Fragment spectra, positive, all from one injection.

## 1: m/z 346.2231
81.0701, 56 C6H9+ | 99.0805, 50 C6H11O+ | 109.0649, 157 C7H9O+ | 113.0598, 91 C6H9O2+ | 121.1012, 76 C9H13+ | 133.1014, 30 | 135.0806, 45 C9H11O+ | 137.0598, 47 C8H9O2+ | 137.0963, 41 C9H13O+ | 141.0911, 268 C8H13O2+ | 149.0963, 31 | 149.1326, 61 C11H17+ (C6H15NO6 lost) | 159.1171, 67 C12H15+ (C5H17NO6 lost) | 163.0756, 36 | 163.1479, 34 | 173.1327, 102 C13H17+ (C4H15NO6 lost) | 177.1276, 159 C12H17O+ (C5H15NO5 lost) | 191.1433, 185 | 195.1017, 53 | 195.1382, 198 C12H19O2+ (C5H13NO4 lost) | 201.1277, 91 C14H17O+ (C3H15NO5 lost) | 209.1539, 153 C13H21O2+ (C4H11NO4 lost) | 219.1384, 796 C14H19O2+ (C3H13NO4 lost) | 223.1696, 177 C14H23O2+ (C3H9NO4 lost) | 229.1228, 99 C15H17O2+ (C2H15NO4 lost) | 233.1539, 222 C15H21O2+ (C2H11NO4 lost) | 237.1488, 163 C14H21O3+ (C3H11NO3 lost) | 247.1332, 233 C15H19O3+ (C2H13NO3 lost) | 251.1644, 917 C15H23O3+ (C2H9NO3 lost) | 255.1594, 152 C14H23O4+ (C3H9NO2 lost) | 265.1437, 114 C15H21O4+ (C2H11NO2 lost) | 269.1746, 41 C15H25O4+ (C2H7NO2 lost) | 279.1593, 233 C16H23O4+ (CH9NO2 lost) | 297.1696, 999 C16H25O5+ (CH7NO lost) | 315.1805, 714 C16H27O6+ (CH5N lost) | 329.1969, 41 C17H29O6+ (NH3 lost)
Composition C17H32NO6+; not identified further. Estimated probability 1.00. Observed at 9.1 min.

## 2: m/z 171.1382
79.0545, 46 C6H7+ (C4H12O2 lost) | 81.0702, 66 C6H9+ (C4H10O2 lost) | 83.0494, 79 C5H7O+ (C5H12O lost) | 83.0858, 926 C6H11+ (C4H8O2 lost) | 89.0711, 76 | 93.0701, 142 C7H9+ (C3H10O2 lost) | 95.0856, 199 C7H11+ (C3H8O2 lost) | 97.0650, 210 C6H9O+ (C4H10O lost) | 97.1013, 369 C7H13+ (C3H6O2 lost) | 99.0806, 208 C6H11O+ (C4H8O lost) | 101.0598, 41 C5H9O2+ (C5H10 lost) | 107.0857, 169 C8H11+ (C2H8O2 lost) | 109.1013, 117 C8H13+ (C2H6O2 lost) | 111.0806, 999 C7H11O+ (C3H8O lost) | 111.1169, 61 C8H15+ (C2H4O2 lost) | 115.0755, 169 C6H11O2+ (C4H8 lost) | 125.1326, 480 C9H17+ (CH2O2 lost) | 135.1169, 379 C10H15+ (2 H2O lost) | 139.1119, 166 C9H15O+ (CH4O lost) | 153.1276, 499 C10H17O+ (H2O lost) | 171.1377, 400 C10H19O2+ precursor
Likely formula C10H18O2 ([M+H]+, ion C10H19O2+). Estimated probability 0.99. Observed at 9.1 min.

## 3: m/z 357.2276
83.0858, 176 C6H11+ | 109.1013, 23 | 111.0806, 61 C7H11O+ | 113.0598, 30 | 123.1169, 48 C9H15+ | 125.0963, 22 | 129.0912, 30 | 133.1013, 20 | 137.0962, 25 | 143.1068, 116 C8H15O2+ | 151.1119, 48 C10H15O+ | 159.1169, 21 | 177.0914, 21 | 177.1275, 27 | 179.1069, 71 C11H15O2+ (C8H18O4 lost) | 205.0865, 38 | 205.1224, 65 | 219.1383, 46 | 223.0966, 25 | 233.1178, 30 | 233.1904, 78 C16H25O+ (C3H8O5 lost) | 240.2325, 126 | 243.1746, 80 C17H23O+ (C2H10O5 lost) | 261.1851, 491 C17H25O2+ (C2H8O4 lost) | 271.1694, 119 C18H23O2+ (CH10O4 lost) | 279.1956, 219 C17H27O3+ (C2H6O3 lost) | 289.1799, 999 C18H25O3+ (CH8O3 lost) | 307.1902, 412 C18H27O4+ (CH6O2 lost) | 321.2063, 150 C19H29O4+ (2 H2O lost) | 325.2027, 23
Likely formula C19H32O6 ([M+H]+, ion C19H33O6+). Estimated probability 0.95. Observed at 9.1 min.

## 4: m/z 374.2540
83.0857, 113 C6H11+ | 111.0805, 41 C7H11O+ | 113.0598, 21 | 123.1169, 25 | 129.0910, 30 | 130.0862, 32 | 143.1068, 102 C8H15O2+ | 151.1118, 29 | 179.1068, 60 C11H15O2+ (C8H21NO4 lost) | 205.0865, 22 | 205.1226, 41 C13H17O2+ (C6H19NO4 lost) | 219.1381, 30 | 223.0968, 20 | 233.1177, 26 | 233.1902, 54 C16H25O+ (C3H11NO5 lost) | 243.1747, 51 C17H23O+ (C2H13NO5 lost) | 261.1850, 455 C17H25O2+ (C2H11NO4 lost) | 271.1693, 102 C18H23O2+ (CH13NO4 lost) | 279.1954, 196 C17H27O3+ (C2H9NO3 lost) | 289.1798, 999 C18H25O3+ (CH11NO3 lost) | 307.1902, 669 C18H27O4+ (CH9NO2 lost) | 321.2060, 259 C19H29O4+ (2 H2O + NH3 lost) | 325.2007, 88 C18H29O5+ (CH7NO lost) | 339.2171, 51 C19H31O5+ (H2O + NH3 lost) | 357.2278, 41 C19H33O6+ (NH3 lost) | 374.2488, 22
Composition C19H36NO6+; not identified further. Estimated probability 1.00. Observed at 9.1 min.

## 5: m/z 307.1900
83.0858, 131 | 95.0856, 56 C7H11+ | 105.0700, 52 C8H9+ | 107.0856, 73 C8H11+ | 109.1015, 76 | 121.1014, 70 C9H13+ (C9H14O4 lost) | 131.0855, 51 C10H11+ (C8H16O4 lost) | 133.1013, 73 C10H13+ (C8H14O4 lost) | 135.0807, 49 C9H11O+ (C9H16O3 lost) | 137.0963, 71 C9H13O+ (C9H14O3 lost) | 145.1013, 61 C11H13+ (C7H14O4 lost) | 147.1171, 52 C11H15+ (C7H12O4 lost) | 149.0969, 78 C10H13O+ (C8H14O3 lost) | 151.1120, 82 C10H15O+ (C8H12O3 lost) | 159.1172, 97 C12H15+ (C6H12O4 lost) | 173.1331, 105 C13H17+ (C5H10O4 lost) | 177.0915, 101 C11H13O2+ (C7H14O2 lost) | 177.1277, 93 C12H17O+ (C6H10O3 lost) | 187.1124, 86 C13H15O+ (C5H12O3 lost) | 187.1484, 55 C14H19+ (C4H8O4 lost) | 191.1434, 63 C13H19O+ (C5H8O3 lost) | 201.1286, 77 C14H17O+ (C4H10O3 lost) | 205.0873, 92 | 205.1225, 158 C13H17O2+ (C5H10O2 lost) | 219.1380, 117 C14H19O2+ (C4H8O2 lost) | 233.1175, 134 | 233.1903, 141 C16H25O+ (C2H2O3 lost) | 243.1747, 165 C17H23O+ (CH2O2 + H2O lost) | 247.1330, 63 C15H19O3+ (C3H8O lost) | 247.1685, 70 | 261.1854, 735 C17H25O2+ (CH2O2 lost) | 271.1695, 188 C18H23O2+ (2 H2O lost) | 275.1648, 49 | 279.1957, 300 C17H27O3+ (CO lost) | 289.1801, 999 C18H25O3+ (H2O lost) | 307.1943, 188 C18H27O4+ precursor
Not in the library, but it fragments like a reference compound (CC(C(=O)O)=C1CCC2(C)CCC(=O)C(C)C2C1=O) offset by +42.0470 = +C3H6. (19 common, 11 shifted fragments) So [M+H]+ of C18H26O4. The scaffold is a hypothesis. Co-elutes with scan 3, which gives this ion as a fragment: possibly formed in the source. Observed at 9.1 min.

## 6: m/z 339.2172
81.0702, 94 C6H9+ | 83.0859, 123 C6H11+ | 107.0858, 131 C8H11+ | 109.0650, 150 C7H9O+ | 109.1015, 113 C8H13+ | 111.1172, 111 C8H15+ | 119.0858, 114 C9H11+ | 121.1014, 177 C9H13+ | 123.0806, 92 C8H11O+ | 123.1170, 213 C9H15+ | 133.1014, 133 C10H13+ | 135.0806, 120 C9H11O+ | 135.1169, 127 C10H15+ | 139.0756, 450 C8H11O2+ | 147.1172, 177 C11H15+ (C8H16O5 lost) | 149.1330, 197 C11H17+ (C8H14O5 lost) | 151.1121, 240 C10H15O+ (C9H16O4 lost) | 159.1172, 162 C12H15+ (C7H16O5 lost) | 173.1329, 154 C13H17+ (C6H14O5 lost) | 177.1278, 126 C12H17O+ (C7H14O4 lost) | 181.0866, 110 C10H13O3+ (C9H18O2 lost) | 195.1381, 98 C12H19O2+ (C7H12O3 lost) | 201.1277, 129 | 205.1956, 224 C15H25+ (C4H6O5 lost) | 215.1800, 169 C16H23+ (C3H8O5 lost) | 219.1387, 111 C14H19O2+ (C5H12O3 lost) | 233.1905, 999 C16H25O+ (C3H6O4 lost) | 243.1747, 441 C17H23O+ (C2H8O4 lost) | 251.2011, 195 C16H27O2+ (C3H4O3 lost) | 261.1853, 781 C17H25O2+ (C2H6O3 lost) | 271.1697, 202 C18H23O2+ (CH8O3 lost) | 279.1957, 197 C17H27O3+ (C2H4O2 lost) | 289.1799, 733 C18H25O3+ (CH6O2 lost) | 293.2108, 142 C18H29O3+ (CH2O2 lost) | 307.1903, 137 C18H27O4+ (CH4O lost) | 339.2136, 121 C19H31O5+ precursor
Composition C19H31O5+; not identified further. Estimated probability 1.00. Observed at 9.3 min.

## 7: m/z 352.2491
107.0858, 30 | 109.1014, 36 | 113.0597, 58 C6H9O2+ | 121.1014, 33 | 133.0651, 32 | 135.1171, 45 C10H15+ | 137.0962, 37 | 147.1170, 85 C11H15+ | 149.0966, 34 | 151.0756, 285 C9H11O2+ | 151.1118, 35 | 163.1120, 82 C11H15O+ (C9H19NO3 lost) | 165.0916, 29 | 165.1280, 40 | 171.1170, 25 | 173.1330, 35 | 189.1278, 88 C13H17O+ (C7H17NO3 lost) | 193.0860, 26 | 193.1229, 30 | 201.1279, 63 | 205.1589, 62 C14H21O+ (C6H13NO3 lost) | 207.1375, 36 | 215.1434, 42 | 225.1637, 25 | 239.1799, 47 C18H23+ (C2H11NO4 lost) | 243.1379, 47 | 243.1747, 27 | 253.1948, 26 | 257.1901, 110 C18H25O+ (C2H9NO3 lost) | 271.2058, 268 C19H27O+ (CH7NO3 lost) | 281.1902, 95 C20H25O+ (H9NO3 lost) | 289.2164, 30 | 299.2007, 999 C20H27O2+ (2 H2O + NH3 lost) | 317.2114, 397 C20H29O3+ (H2O + NH3 lost) | 334.2530, 79 | 335.2219, 206 C20H31O4+ (NH3 lost)
Likely formula C20H30O4 ([M+NH4]+, ion C20H34NO4+). Estimated probability 0.99. Observed at 9.5 min.

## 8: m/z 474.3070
113.0599, 252 C6H9O2+ | 123.1170, 70 C9H15+ | 135.1171, 100 C10H15+ | 151.1120, 216 C10H15O+ | 163.1484, 52 C12H19+ | 169.1225, 94 C10H17O2+ | 173.1329, 101 C13H17+ | 179.1070, 102 C11H15O2+ | 183.1386, 50 C11H19O2+ | 191.1433, 406 C13H19O+ | 201.1277, 55 C14H17O+ | 209.1542, 68 C13H21O2+ | 219.1385, 821 C14H19O2+ | 223.1692, 77 C14H23O2+ | 237.1481, 98 C14H21O3+ | 251.1644, 328 C15H23O3+ | 263.1645, 65 | 283.2100, 94 | 301.2162, 274 | 311.2007, 155 C21H27O2+ (C3H17NO6 lost) | 319.2273, 196 | 329.2115, 433 C21H29O3+ (C3H15NO5 lost) | 333.2428, 79 C21H33O3+ (C3H11NO5 lost) | 347.2224, 878 C21H31O4+ (C3H13NO4 lost) | 351.2538, 148 C21H35O4+ (C3H9NO4 lost) | 357.2067, 144 C22H29O4+ (C2H15NO4 lost) | 361.2379, 231 C22H33O4+ (C2H11NO4 lost) | 365.2329, 105 C21H33O5+ (C3H11NO3 lost) | 375.2174, 370 C22H31O5+ (C2H13NO3 lost) | 379.2487, 999 C22H35O5+ (C2H9NO3 lost) | 389.2329, 207 C23H33O5+ (CH11NO3 lost) | 393.2280, 113 C22H33O6+ (C2H11NO2 lost) | 407.2448, 122 | 411.2792, 272 | 425.2543, 180 C23H37O7+ (CH7NO lost) | 439.2700, 250 C24H39O7+ (H2O + NH3 lost)
Likely formula C24H40O8 ([M+NH4]+, ion C24H44NO8+). Estimated probability 0.97. Observed at 9.5 min.

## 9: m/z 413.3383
81.0701, 26 | 95.0857, 38 | 97.0762, 25 | 107.0857, 26 | 109.1015, 20 | 115.0869, 999 C5H11N2O+ | 116.0709, 85 C5H10NO2+ | 121.1014, 23 | 133.0983, 31 | 145.1012, 20 | 157.0991, 30 | 359.3063, 21 | 377.3190, 65 | 395.3280, 109 C23H43N2O3+ (H2O lost) | 396.3122, 24
Likely formula C23H44N2O4 ([M+H]+, ion C23H45N2O4+). Estimated probability 0.92. Observed at 9.6 min.

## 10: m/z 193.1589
79.0546, 13 C6H7+ (C7H14O lost) | 81.0701, 69 C6H9+ (C7H12O lost) | 83.0494, 20 C5H7O+ (C8H14 lost) | 83.0858, 44 C6H11+ (C7H10O lost) | 85.0651, 15 C5H9O+ (C8H12 lost) | 91.0544, 16 C7H7+ (C6H14O lost) | 93.0699, 37 C7H9+ (C6H12O lost) | 95.0491, 12 C6H7O+ (C7H14 lost) | 95.0856, 182 C7H11+ (C6H10O lost) | 97.0650, 12 C6H9O+ (C7H12 lost) | 97.1014, 10 C7H13+ (C6H8O lost) | 105.0700, 37 C8H9+ (C5H12O lost) | 107.0856, 67 C8H11+ (C5H10O lost) | 109.0648, 32 C7H9O+ (C6H12 lost) | 109.1013, 462 C8H13+ (C5H8O lost) | 111.0806, 13 C7H11O+ (C6H10 lost) | 119.0493, 15 | 119.0857, 90 C9H11+ (C4H10O lost) | 120.0530, 13 | 121.1013, 153 C9H13+ (C4H8O lost) | 123.0807, 53 C8H11O+ (C5H10 lost) | 123.1169, 253 C9H15+ (C4H6O lost) | 125.0961, 10 C8H13O+ (C5H8 lost) | 133.1013, 127 C10H13+ (C3H8O lost) | 135.1169, 177 C10H15+ (C3H6O lost) | 137.0963, 199 C9H13O+ (C4H8 lost) | 137.1327, 50 C10H17+ (C3H4O lost) | 147.1174, 23 C11H15+ (C2H6O lost) | 149.1327, 17 C11H17+ (C2H4O lost) | 151.1120, 140 C10H15O+ (C3H6 lost) | 151.1482, 29 C11H19+ (C2H2O lost) | 165.1640, 190 C12H21+ (CO lost) | 175.1121, 12 | 175.1483, 137 C13H19+ (H2O lost) | 193.1588, 999 C13H21O+ precursor
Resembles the [M+H-H2O]+ spectrum of 3-(2-methylpropyl)-3a,4,5,6-tetrahydro-2-benzofuran-1(3h)-one (CC(C)CC1OC(=O)C2=CCCCC21, m/z 177.1274); the precursor differs by +CH4. 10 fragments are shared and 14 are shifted. Ion formula C13H21O+. The formula is firmer than the structure. Observed at 9.9 min.

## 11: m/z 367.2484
107.0857, 153 C8H11+ | 109.1013, 124 C8H13+ | 113.0598, 365 C6H9O2+ | 119.0856, 205 C9H11+ | 121.1013, 999 C9H13+ | 123.0806, 765 C8H11O+ | 123.1169, 176 C9H15+ | 125.0962, 131 C8H13O+ | 133.1012, 129 C10H13+ | 135.1169, 168 C10H15+ | 137.0963, 120 C9H13O+ | 137.1326, 210 C10H17+ | 147.1170, 238 C11H15+ | 149.0964, 123 C10H13O+ | 151.0756, 202 C9H11O2+ | 151.1120, 414 C10H15O+ | 161.1327, 323 C12H17+ | 163.1119, 160 C11H15O+ | 165.1276, 231 C11H17O+ | 169.1225, 128 C10H17O2+ (C11H18O3 lost) | 173.1327, 128 C13H17+ (C8H18O5 lost) | 179.1432, 229 C12H19O+ (C9H16O4 lost) | 189.1277, 117 C13H17O+ (C8H18O4 lost) | 191.1432, 216 C13H19O+ (C8H16O4 lost) | 207.1383, 268 C13H19O2+ (C8H16O3 lost) | 219.1384, 268 C14H19O2+ (C7H16O3 lost) | 247.2058, 119 C17H27O+ (C4H8O4 lost) | 257.1901, 245 C18H25O+ (C3H10O4 lost) | 271.2056, 215 C19H27O+ (C2H8O4 lost) | 275.2007, 308 C18H27O2+ (C3H8O3 lost) | 289.2162, 257 C19H29O2+ (C2H6O3 lost) | 293.2114, 175 C18H29O3+ (C3H6O2 lost) | 299.2005, 592 C20H27O2+ (CH8O3 lost) | 307.2268, 240 C19H31O3+ (C2H4O2 lost) | 317.2113, 734 C20H29O3+ (CH6O2 lost) | 335.2216, 177 C20H31O4+ (CH4O lost)
Composition C21H35O5+; not identified further. Estimated probability 1.00. Observed at 10.0 min.

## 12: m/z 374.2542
83.0857, 63 C6H11+ | 119.0855, 42 C9H11+ | 121.1012, 37 | 125.0597, 73 C7H9O2+ | 133.1012, 39 | 135.1168, 42 C10H15+ | 145.1013, 40 | 147.1169, 72 C11H15+ | 151.1118, 64 C10H15O+ | 159.1169, 52 C12H15+ | 161.1323, 33 | 163.0756, 41 C10H11O2+ | 163.1118, 45 C11H15O+ | 167.0703, 48 C9H11O3+ | 181.1226, 37 | 187.1480, 43 C14H19+ (C5H17NO6 lost) | 191.1068, 81 C12H15O2+ (C7H21NO4 lost) | 201.1640, 119 C15H21+ (C4H15NO6 lost) | 205.1224, 63 C13H17O2+ (C6H19NO4 lost) | 219.1747, 212 | 229.1589, 163 C16H21O+ (C3H15NO5 lost) | 237.1124, 123 | 237.1851, 58 C15H25O2+ (C4H11NO4 lost) | 247.1694, 999 C16H23O2+ (C3H13NO4 lost) | 251.2006, 77 C16H27O2+ (C3H9NO4 lost) | 257.1536, 114 C17H21O2+ (C2H15NO4 lost) | 261.1851, 76 C17H25O2+ (C2H11NO4 lost) | 263.2007, 32 | 265.1797, 149 C16H25O3+ (C3H11NO3 lost) | 275.1641, 535 C17H23O3+ (C2H13NO3 lost) | 279.1954, 349 C17H27O3+ (C2H9NO3 lost) | 293.1745, 353 C17H25O4+ (C2H11NO2 lost) | 297.2060, 105 C17H29O4+ (C2H7NO2 lost) | 307.1901, 707 C18H27O4+ (CH9NO2 lost) | 325.2010, 749 C18H29O5+ (CH7NO lost) | 356.3315, 73
Composition C19H36NO6+; not identified further. Estimated probability 1.00. Observed at 10.0 min.

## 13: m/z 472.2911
83.0859, 51 C6H11+ | 107.0857, 80 C8H11+ | 109.1014, 46 C8H13+ | 121.1013, 60 C9H13+ | 123.0806, 42 C8H11O+ | 123.1169, 52 C9H15+ | 125.0962, 46 C8H13O+ | 133.1013, 38 | 147.1169, 99 C11H15+ | 151.1120, 83 C10H15O+ | 153.0912, 38 | 177.1643, 50 C13H21+ | 181.0862, 152 C10H13O3+ | 187.1484, 71 C14H19+ | 189.1641, 36 | 213.1124, 161 C11H17O4+ | 257.1911, 78 C18H25O+ | 275.1642, 35 | 275.2002, 37 | 281.1895, 37 | 299.2007, 65 | 309.1852, 47 C21H25O2+ (C3H17NO6 lost) | 317.2115, 51 | 327.1956, 73 C21H27O3+ (C3H15NO5 lost) | 331.2273, 62 C21H31O3+ (C3H11NO5 lost) | 341.2119, 45 C22H29O3+ (C2H13NO5 lost) | 345.2076, 38 | 349.2382, 58 C21H33O4+ (C3H9NO4 lost) | 359.2224, 170 C22H31O4+ (C2H11NO4 lost) | 367.1759, 44 | 377.2329, 689 C22H33O5+ (C2H9NO3 lost) | 387.2169, 89 C23H31O5+ (CH11NO3 lost) | 395.2437, 134 C22H35O6+ (C2H7NO2 lost) | 405.2278, 999 C23H33O6+ (CH9NO2 lost) | 423.2379, 364 C23H35O7+ (CH7NO lost) | 455.2645, 102 C24H39O8+ (NH3 lost)
Likely formula C24H38O8 ([M+NH4]+, ion C24H42NO8+). Estimated probability 0.99. Observed at 10.1 min.

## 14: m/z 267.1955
81.0701, 162 C6H9+ (C10H18O3 lost) | 83.0493, 999 C5H7O+ (C11H20O2 lost) | 83.0857, 90 C6H11+ (C10H16O3 lost) | 85.0649, 55 C5H9O+ (C11H18O2 lost) | 95.0856, 174 C7H11+ (C9H16O3 lost) | 107.0856, 154 C8H11+ (C8H16O3 lost) | 109.0649, 367 C7H9O+ (C9H18O2 lost) | 109.1013, 310 C8H13+ (C8H14O3 lost) | 113.0598, 47 C6H9O2+ (C10H18O lost) | 119.0857, 48 C9H11+ (C7H16O3 lost) | 121.1013, 128 C9H13+ (C7H14O3 lost) | 123.0806, 218 C8H11O+ (C8H16O2 lost) | 123.1169, 737 C9H15+ (C7H12O3 lost) | 127.0755, 50 C7H11O2+ (C9H16O lost) | 133.1013, 131 C10H13+ (C6H14O3 lost) | 135.1169, 53 C10H15+ (C6H12O3 lost) | 137.1327, 217 C10H17+ (C6H10O3 lost) | 147.1170, 293 C11H15+ (C5H12O3 lost) | 149.1328, 59 C11H17+ (C5H10O3 lost) | 151.0757, 123 C9H11O2+ (C7H16O lost) | 151.1120, 186 C10H15O+ (C6H12O2 lost) | 163.1484, 65 C12H19+ (C4H8O3 lost) | 165.1277, 570 C11H17O+ (C5H10O2 lost) | 169.0863, 58 C9H13O3+ (C7H14 lost) | 179.1796, 117 C13H23+ (C3H4O3 lost) | 181.1588, 164 C12H21O+ (C4H6O2 lost) | 189.1639, 54 C14H21+ (C2H6O3 lost) | 193.1225, 991 C12H17O2+ (C4H10O lost) | 203.1798, 71 C15H23+ (CH2O2 + H2O lost) | 207.1746, 148 C14H23O+ (C2H4O2 lost) | 211.1331, 328 C12H19O3+ (C4H8 lost) | 221.1903, 136 C15H25O+ (CH2O2 lost) | 225.1852, 183 C14H25O2+ (C2H2O lost) | 235.1694, 64 C15H23O2+ (CH4O lost) | 249.1852, 255 C16H25O2+ (H2O lost) | 267.1960, 251 C16H27O3+ precursor
Likely formula C16H26O3 ([M+H]+, ion C16H27O3+). Estimated probability 0.86. Observed at 10.1 min.

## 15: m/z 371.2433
83.0857, 97 C6H11+ | 109.0649, 80 C7H9O+ | 109.1013, 72 C8H13+ | 111.1169, 86 C8H15+ | 113.0598, 69 C6H9O2+ | 121.1012, 83 C9H13+ | 123.1169, 181 C9H15+ | 133.1013, 90 C10H13+ | 135.0805, 63 C9H11O+ | 135.1170, 76 C10H15+ | 139.0755, 249 C8H11O2+ | 147.1170, 121 C11H15+ | 149.1327, 114 C11H17+ | 151.1119, 234 C10H15O+ | 153.1276, 99 C10H17O+ | 159.1170, 84 C12H15+ | 173.1326, 60 C13H17+ (C7H18O6 lost) | 177.1275, 91 C12H17O+ (C8H18O5 lost) | 181.0863, 66 C10H13O3+ (C10H22O3 lost) | 195.1381, 81 C12H19O2+ (C8H16O4 lost) | 205.1224, 82 | 205.1953, 138 C15H25+ (C5H10O6 lost) | 215.1798, 118 | 233.1902, 910 C16H25O+ (C4H10O5 lost) | 243.1745, 342 C17H23O+ (C3H12O5 lost) | 251.1280, 147 | 251.2006, 210 C16H27O2+ (C4H8O4 lost) | 261.1851, 999 C17H25O2+ (C3H10O4 lost) | 271.1692, 178 C18H23O2+ (C2H12O4 lost) | 279.1955, 267 C17H27O3+ (C3H8O3 lost) | 289.1798, 809 C18H25O3+ (C2H10O3 lost) | 293.2115, 252 C18H29O3+ (C2H6O3 lost) | 307.1903, 292 C18H27O4+ (C2H8O2 lost) | 311.2218, 85 C18H31O4+ (C2H4O2 lost) | 321.2068, 361 C19H29O4+ (CH6O2 lost) | 339.2173, 161 C19H31O5+ (CH4O lost)
Likely formula C20H34O6 ([M+H]+, ion C20H35O6+). Estimated probability 0.97. Observed at 10.2 min.

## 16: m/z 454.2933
81.0702, 21 | 103.0755, 45 C5H11O2+ | 185.1539, 999 C11H21O2+ | 282.2794, 94 C18H36NO+ (C3H9O6P lost) | 313.2736, 118 C19H37O3+ (C2H8NO4P lost) | 422.3420, 25
Composition C21H45NO7P+; not identified further. Likely class: Glycerophospholipids. Estimated probability 1.00. Observed at 10.2 min.

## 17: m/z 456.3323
83.0857, 312 C6H11+ | 95.0856, 119 C7H11+ | 107.0857, 120 C8H11+ | 109.1013, 183 C8H13+ | 111.0806, 186 C7H11O+ | 113.0597, 124 C6H9O2+ | 121.1013, 146 C9H13+ | 123.1169, 198 C9H15+ | 143.1069, 999 C8H15O2+ | 147.1175, 126 C11H15+ | 151.1120, 314 C10H15O+ | 165.1278, 126 C11H17O+ | 191.1436, 121 C13H19O+ | 195.1376, 179 C12H19O2+ | 219.1385, 195 C14H19O2+ | 233.1904, 279 C16H25O+ | 251.2009, 118 C16H27O2+ | 261.1847, 260 | 265.2163, 450 C17H29O2+ (C8H17NO4 lost) | 279.1971, 160 | 325.2519, 199 | 343.2638, 503 C23H35O2+ (C2H11NO4 lost) | 353.2477, 275 C24H33O2+ (CH13NO4 lost) | 361.2743, 750 C23H37O3+ (C2H9NO3 lost) | 371.2591, 545 C24H35O3+ (CH11NO3 lost) | 375.2906, 217 C24H39O3+ (CH7NO3 lost) | 379.2860, 283 C23H39O4+ (C2H7NO2 lost) | 389.2698, 983 C24H37O4+ (CH9NO2 lost) | 393.3018, 561 | 403.2835, 139 | 407.2826, 229 | 421.2985, 124 | 424.3583, 502 | 425.2927, 114 | 438.3732, 175 | 439.3068, 295 C25H43O6+ (NH3 lost)
Likely formula C25H42O6 ([M+NH4]+, ion C25H46NO6+). Estimated probability 0.99. Observed at 10.3 min.

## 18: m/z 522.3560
86.0966, 166 C5H12N+ | 104.1071, 732 C5H14NO+ | 125.0000, 71 C2H6O4P+ | 135.0806, 23 | 184.0735, 999 C5H15NO4P+ | 339.2903, 22 | 504.3460, 76 C26H51NO6P+ (H2O lost) | 522.3557, 192 C26H53NO7P+ precursor
Fragments are those of a lysophosphatidylcholine. Mass fits LPC 18:1, C26H52NO7P, as [M+H]+. The chain is known only by its carbons and double bonds. Observed at 10.4 min.

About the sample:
Source given for the study: environmental samples
Mass spectrometer: Q Exactive
Preparation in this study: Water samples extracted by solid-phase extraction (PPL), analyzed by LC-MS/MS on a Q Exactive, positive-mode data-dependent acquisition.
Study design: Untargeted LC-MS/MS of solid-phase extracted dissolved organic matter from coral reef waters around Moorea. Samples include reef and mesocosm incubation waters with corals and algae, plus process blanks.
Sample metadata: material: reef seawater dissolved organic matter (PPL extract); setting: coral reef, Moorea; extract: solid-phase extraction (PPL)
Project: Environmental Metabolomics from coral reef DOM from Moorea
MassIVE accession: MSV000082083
